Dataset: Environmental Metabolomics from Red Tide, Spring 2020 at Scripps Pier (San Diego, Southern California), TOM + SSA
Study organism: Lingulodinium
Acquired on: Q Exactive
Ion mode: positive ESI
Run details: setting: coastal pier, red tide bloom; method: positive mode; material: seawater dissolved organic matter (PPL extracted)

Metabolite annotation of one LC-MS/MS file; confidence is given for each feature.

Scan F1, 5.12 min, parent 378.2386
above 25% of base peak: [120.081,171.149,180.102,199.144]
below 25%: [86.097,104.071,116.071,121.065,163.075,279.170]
Ion C20H32N3O4+, likely [M+H]+ of C20H31N3O4; structure open. Class: Polypeptides.
Possible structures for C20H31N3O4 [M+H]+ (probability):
21% COC(=O)C(Cc1ccccc1)NC(=O)C(NC(=O)C(N)C(C)C)C(C)C (in silico)
79% not listed
Peak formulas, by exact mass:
86.097 = C5H12N+
171.149 = C9H19N2O+
180.102 = C10H14NO2+
199.144 = C10H19N2O2+
279.170 = C15H23N2O3+

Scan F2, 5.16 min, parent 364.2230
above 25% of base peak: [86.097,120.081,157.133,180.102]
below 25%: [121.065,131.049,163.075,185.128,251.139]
Ion C19H30N3O4+, likely [M+H]+ of C19H29N3O4; structure open.
Possible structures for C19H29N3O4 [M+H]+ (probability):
14% COC(=O)C(Cc1ccccc1)NC(=O)C(C)NC(=O)C(N)CC(C)C (in silico)
4% COC(=O)C(Cc1ccccc1)NC(=O)C(CC(C)C)NC(=O)C(C)N (in silico)
82% not listed
Peak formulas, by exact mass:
86.097 = C5H12N+
157.133 = C8H17N2O+
180.102 = C10H14NO2+
185.128 = C9H17N2O2+
251.139 = C13H19N2O3+

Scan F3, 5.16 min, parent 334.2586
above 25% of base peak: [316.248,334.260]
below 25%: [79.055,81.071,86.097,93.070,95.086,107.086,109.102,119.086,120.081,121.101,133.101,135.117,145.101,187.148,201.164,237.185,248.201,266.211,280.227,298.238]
Ion C17H36NO5+, likely [M+H]+ of C17H35NO5; structure open.
Peak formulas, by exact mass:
79.055 = C6H7+
81.071 = C6H9+
86.097 = C5H12N+
93.070 = C7H9+
95.086 = C7H11+
107.086 = C8H11+
109.102 = C8H13+
119.086 = C9H11+
121.101 = C9H13+
133.101 = C10H13+
135.117 = C10H15+
145.101 = C11H13+
187.148 = C14H19+
201.164 = C15H21+
237.185 = C15H25O2+
248.201 = C16H26NO+
266.211 = C16H28NO2+
280.227 = C17H30NO2+
298.238 = C17H32NO3+
316.248 = C17H34NO4+
334.260 = C17H36NO5+ (precursor)

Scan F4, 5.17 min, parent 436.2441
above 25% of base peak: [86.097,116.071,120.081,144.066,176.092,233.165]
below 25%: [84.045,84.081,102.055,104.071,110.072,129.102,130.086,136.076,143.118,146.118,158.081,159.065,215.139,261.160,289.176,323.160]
Ion C22H34N3O6+, likely [M+H]+ of C22H33N3O6; structure open. Class: Polypeptides.
Peak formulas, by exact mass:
84.045 = C4H6NO+
84.081 = C5H10N+
86.097 = C5H12N+
102.055 = C4H8NO2+
104.071 = C4H10NO2+
110.072 = C5H8N3+
116.071 = C5H10NO2+
130.086 = C6H12NO2+
143.118 = C7H15N2O+
144.066 = C6H10NO3+
146.118 = C7H16NO2+
158.081 = C7H12NO3+
159.065 = C7H11O4+
176.092 = C7H14NO4+
233.165 = C14H21N2O+
261.160 = C15H21N2O2+
289.176 = C13H25N2O5+

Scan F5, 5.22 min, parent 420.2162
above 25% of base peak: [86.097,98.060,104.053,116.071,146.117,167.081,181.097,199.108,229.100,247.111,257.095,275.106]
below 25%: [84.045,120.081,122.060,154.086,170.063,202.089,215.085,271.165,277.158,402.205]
Ion C18H34N3O6S+, likely [M+H]+ of C18H33N3O6S; structure open.
Peak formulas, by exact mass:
84.045 = C4H6NO+
86.097 = C5H12N+
98.060 = C5H8NO+
104.053 = C4H10NS+
116.071 = C5H10NO2+
122.060 = C7H8NO+
146.117 = C7H16NO2+
154.086 = C8H12NO2+
167.081 = C8H11N2O2+
170.063 = C8H12NOS+
181.097 = C9H13N2O2+
199.108 = C9H15N2O3+
202.089 = C9H16NO2S+
215.085 = C9H15N2O2S+
229.100 = C10H17N2O2S+
247.111 = C10H19N2O3S+
257.095 = C11H17N2O3S+
271.165 = C13H23N2O4+
275.106 = C11H19N2O4S+
277.158 = C12H25N2O3S+
402.205 = C18H32N3O5S+
